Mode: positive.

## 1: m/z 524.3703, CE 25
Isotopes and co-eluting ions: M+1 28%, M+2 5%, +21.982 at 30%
86.097 : 5 = C5H12N+; 104.107 : 74 = C5H14NO+; 184.073 : 100 = C5H15NO4P+; 506.359 : 15 = C26H53NO6P+
524.370 : 48 = C26H55NO7P+ (precursor)
Which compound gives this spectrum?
Level 3: LPC 18:0 | C26H54NO7P | [M+H]+. Retention time: 3.2 min.

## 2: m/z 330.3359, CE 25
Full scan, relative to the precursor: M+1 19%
106.086 : 1 = C4H12NO2+; 138.097 : 1; 213.972 : 1; 230.114 : 1
312.327 : 2 = C20H42NO+; 330.336 : 100 = C20H44NO2+ (precursor)
Identity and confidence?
Ion formula C20H44NO2+; adduct and structure open. Estimated probability 0.99. Retention time: 3.1 min.
Chance of each structure for C20H40O2 [M+NH4]+: eicosanoate, CCCCCCCCCCCCCCCCCCCC(=O)O 12% | other 88%

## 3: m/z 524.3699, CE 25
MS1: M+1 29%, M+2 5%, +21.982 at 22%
86.097 : 7 = C5H12N+; 104.107 : 74 = C5H14NO+; 184.073 : 100 = C5H15NO4P+; 506.359 : 16 = C26H53NO6P+
524.370 : 47 = C26H55NO7P+ (precursor)
Identity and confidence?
LPC 18:0, C26H54NO7P, [M+H]+; lysophosphatidylcholine by its class-specific fragments. The spectrum gives chain length, not branching or attachment site. Retention time: 3.0 min.

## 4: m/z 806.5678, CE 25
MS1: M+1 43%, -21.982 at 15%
86.097 : 4 = C5H12N+; 184.073 : 100 = C5H15NO4P+; 806.569 : 7 = C46H81NO8P+ (precursor)
Best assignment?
Lipid: PC 38:6 (C46H80NO8P, [M+H]+). Only the total of carbons and double bonds is known. Retention time: 3.1 min.

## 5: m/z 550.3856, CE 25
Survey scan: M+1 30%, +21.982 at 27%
86.097 : 5 = C5H12N+; 104.107 : 68 = C5H14NO+; 184.073 : 100 = C5H15NO4P+; 532.377 : 13 = C28H55NO6P+
550.387 : 42 = C28H57NO7P+ (precursor)
Best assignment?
LPC 20:1, C28H56NO7P, [M+H]+; lysophosphatidylcholine by its class-specific fragments. The chain is known only by its carbons and double bonds. Retention time: 3.1 min.

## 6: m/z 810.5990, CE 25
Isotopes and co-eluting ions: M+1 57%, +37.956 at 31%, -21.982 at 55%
86.097 : 5 = C5H12N+; 184.073 : 100 = C5H15NO4P+; 627.452 : 7; 810.609 : 7 = C46H85NO8P+ (precursor)
Annotation?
Lipid: PC 38:4 (C46H84NO8P, [M+H]+). Sum composition; the individual chains are not resolved. Retention time: 3.1 min.

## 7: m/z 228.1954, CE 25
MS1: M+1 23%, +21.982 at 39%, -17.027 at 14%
81.070 : 30 = C6H9+; 83.086 : 40 = C6H11+; 85.065 : 7 = C5H9O+; 93.070 : 12 = C7H9+
95.086 : 86 = C7H11+; 97.065 : 11 = C6H9O+; 97.101 : 30 = C7H13+; 107.086 : 6 = C8H11+
109.101 : 70 = C8H13+; 111.081 : 12 = C7H11O+; 111.117 : 6 = C8H15+; 119.086 : 21 = C9H11+
121.101 : 7 = C9H13+; 123.081 : 6 = C8H11O+; 123.116 : 9 = C9H15+; 125.096 : 7 = C8H13O+
133.101 : 27 = C10H13+; 135.117 : 7 = C10H15+; 137.096 : 12; 147.117 : 16 = C11H15+
149.132 : 8 = C11H17+; 151.111 : 7 = C10H15O+; 151.148 : 16 = C11H19+; 175.148 : 100 = C13H19+
193.158 : 46 = C13H21O+; 210.185 : 7 = C13H24NO+; 211.169 : 14 = C13H23O2+; 228.195 : 22 = C13H26NO2+ (precursor)
Best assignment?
Ion formula C13H26NO2+; adduct and structure open. Class: Fatty Acyls. Estimated probability 1.00. Retention time: 3.1 min.

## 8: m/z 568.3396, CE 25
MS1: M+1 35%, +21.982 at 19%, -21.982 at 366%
104.107 : 9 = C5H14NO+; 184.073 : 100 = C5H15NO4P+; 568.338 : 5 = C30H51NO7P+ (precursor)
What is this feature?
Level 3: LPC 22:6 | C30H50NO7P | [M+H]+. Double-bond position and branching are not determined. Retention time: 3.1 min.

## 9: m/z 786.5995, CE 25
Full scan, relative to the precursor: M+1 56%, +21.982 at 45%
184.073 : 100 = C5H15NO4P+; 786.593 : 6 = C44H85NO8P+ (precursor)
Identity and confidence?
Fragments are those of a phosphatidylcholine. Mass fits PC 36:2, C44H84NO8P, as [M+H]+. Retention time: 3.1 min.

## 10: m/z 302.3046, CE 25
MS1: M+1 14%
88.076 : 1; 106.086 : 1; 284.294 : 3 = C18H38NO+; 302.304 : 100 = C18H40NO2+ (precursor)
Best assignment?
Ion formula C18H40NO2+; adduct and structure open. Estimated probability 1.00. Retention time: 3.1 min.

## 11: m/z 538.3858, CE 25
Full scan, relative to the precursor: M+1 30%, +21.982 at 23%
86.097 : 5 = C5H12N+; 104.107 : 56 = C5H14NO+; 184.073 : 100 = C5H15NO4P+; 520.375 : 13 = C27H55NO6P+
538.392 : 39 = C27H57NO7P+ (precursor)
What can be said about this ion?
Lipid: LPC 19:0 (C27H56NO7P, [M+H]+). Retention time: 3.1 min.

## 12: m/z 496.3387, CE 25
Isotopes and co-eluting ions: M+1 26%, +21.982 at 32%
86.097 : 6 = C5H12N+; 104.107 : 68 = C5H14NO+; 184.073 : 100 = C5H15NO4P+; 478.328 : 14 = C24H49NO6P+
496.338 : 40 = C24H51NO7P+ (precursor)
Which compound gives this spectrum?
Lipid: LPC 16:0 (C24H50NO7P, [M+H]+). Retention time: 3.2 min.

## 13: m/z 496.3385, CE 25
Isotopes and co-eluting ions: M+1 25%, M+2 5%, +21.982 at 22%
86.097 : 6 = C5H12N+; 104.107 : 70 = C5H14NO+; 184.073 : 100 = C5H15NO4P+; 452.366 : 4
478.328 : 14 = C24H49NO6P+; 496.339 : 40 = C24H51NO7P+ (precursor)
Annotation?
Level 3: LPC 16:0 | C24H50NO7P | [M+H]+. Retention time: 3.0 min.

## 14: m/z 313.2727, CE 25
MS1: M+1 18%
81.070 : 8 = C6H9+; 83.086 : 6 = C6H11+; 85.102 : 11 = C6H13+; 89.890 : 1
95.086 : 11 = C7H11+; 97.065 : 1 = C6H9O+; 97.101 : 5 = C7H13+; 103.075 : 1 = C5H11O2+
109.101 : 7 = C8H13+; 117.091 : 1 = C6H13O2+; 123.117 : 4 = C9H15+; 125.132 : 1 = C9H17+
137.132 : 2 = C10H17+; 152.099 : 1; 224.761 : 1; 239.234 : 2
257.247 : 4 = C16H33O2+; 271.226 : 3 = C16H31O3+; 301.228 : 3; 313.273 : 100 = C19H37O3+ (precursor)
Identity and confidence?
Ion formula C19H37O3+; adduct and structure open. Class: Glycerolipids. Estimated probability 1.00. Retention time: 3.0 min.

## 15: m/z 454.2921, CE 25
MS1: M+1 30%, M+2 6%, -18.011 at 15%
155.010 : 5 = C3H8O5P+; 282.280 : 7 = C18H36NO+; 313.273 : 100 = C19H37O3+
What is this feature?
LPE 16:0, C21H44NO7P, [M+H]+; lysophosphatidylethanolamine by its class-specific fragments. Retention time: 3.1 min.

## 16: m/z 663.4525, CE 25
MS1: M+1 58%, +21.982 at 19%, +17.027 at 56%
439.203 : 20 = C26H32O4P+; 495.265 : 100 = C30H40O4P+; 551.327 : 75 = C34H48O4P+; 607.390 : 43 = C38H56O4P+
663.450 : 14 = C42H64O4P+ (precursor)
Best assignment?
Tris(2,4-di-tert-butylphenyl)phosphate, C42H63O4P, [M+H]+, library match (level 2). SMILES CC(C)(C)c1ccc(OP(=O)(Oc2ccc(C(C)(C)C)cc2C(C)(C)C)Oc2ccc(C(C)(C)C)cc2C(C)(C)C)c(C(C)(C)C)c1. (Organic acids and derivatives > Organic phosphoric acids and derivatives). Retention time: 3.1 min.

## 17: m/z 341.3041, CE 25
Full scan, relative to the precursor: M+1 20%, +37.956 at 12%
81.070 : 3 = C6H9+; 83.086 : 2 = C6H11+; 85.102 : 5 = C6H13+; 95.086 : 4 = C7H11+
97.101 : 3 = C7H13+; 109.101 : 3 = C8H13+; 111.117 : 1 = C8H15+; 123.117 : 2 = C9H15+
137.132 : 1 = C10H17+; 267.268 : 1 = C18H35O+; 285.278 : 1 = C18H37O2+; 341.304 : 100 = C21H41O3+ (precursor)
Best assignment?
Ion formula C21H41O3+; adduct and structure open. Class: Glycerolipids. Estimated probability 1.00. Retention time: 3.1 min.

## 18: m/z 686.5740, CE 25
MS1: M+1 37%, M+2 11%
95.086 : 5 = C7H11+; 101.041 : 11; 157.066 : 25; 175.077 : 5
239.236 : 5; 279.122 : 6 = C15H19O5+; 313.273 : 24 = C19H37O3+; 341.303 : 5
357.282 : 4; 412.311 : 5; 413.306 : 100 = C27H41O3+; 445.182 : 5
551.502 : 14 = C35H67O4+; 651.537 : 43 = C43H71O4+
What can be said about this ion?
DG 16:0_24:6, C43H72O5, [M+NH4]+; diacylglycerol by its class-specific fragments. Double-bond positions are not determined. Retention time: 3.1 min.

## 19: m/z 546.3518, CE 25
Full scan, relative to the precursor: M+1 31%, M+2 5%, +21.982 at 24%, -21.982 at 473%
86.097 : 10 = C5H12N+; 104.107 : 78 = C5H14NO+; 146.981 : 9 = C2H5NaO4P+; 184.073 : 6
341.304 : 7 = C21H41O3+; 487.278 : 100 = C23H45NaO7P+; 546.351 : 30 = C26H54NNaO7P+ (precursor)
What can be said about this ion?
LPC 18:0, C26H54NO7P, [M+Na]+ (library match). Belongs to lysophosphatidylcholine. Retention time: 3.1 min.

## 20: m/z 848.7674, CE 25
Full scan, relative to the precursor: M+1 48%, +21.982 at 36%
81.070 : 9 = C6H9+; 83.086 : 5 = C6H11+; 95.086 : 10 = C7H11+; 109.101 : 7 = C8H13+
123.117 : 5 = C9H15+; 184.073 : 57; 239.236 : 7; 263.236 : 5
549.484 : 17; 551.501 : 34; 575.502 : 100 = C37H67O4+; 577.518 : 14 = C37H69O4+
603.530 : 4
Best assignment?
Lipid: TG 50:2 (C53H98O6, [M+NH4]+). Retention time: 3.1 min.

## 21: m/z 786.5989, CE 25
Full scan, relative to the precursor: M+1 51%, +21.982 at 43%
184.073 : 100 = C5H15NO4P+; 786.594 : 5 = C44H85NO8P+ (precursor)
Identity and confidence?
Ion formula C44H85NO8P+; adduct and structure open. Class: Glycerophospholipids. Estimated probability 1.00. Retention time: 3.0 min.

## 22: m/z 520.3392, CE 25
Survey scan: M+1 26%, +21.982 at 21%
104.107 : 9 = C5H14NO+; 184.073 : 100 = C5H15NO4P+; 520.340 : 7 = C26H51NO7P+ (precursor)
Best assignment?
Level 3: LPC 18:2 | C26H50NO7P | [M+H]+. Retention time: 3.1 min.

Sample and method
Species: Mus musculus
Instrument: Thermo Q Exactive Plus Orbitrap
Sample: method: positive mode, reversed phase C18; treatment: 24 h fasting, no NAC; genotype: wild type; material: liver
Title: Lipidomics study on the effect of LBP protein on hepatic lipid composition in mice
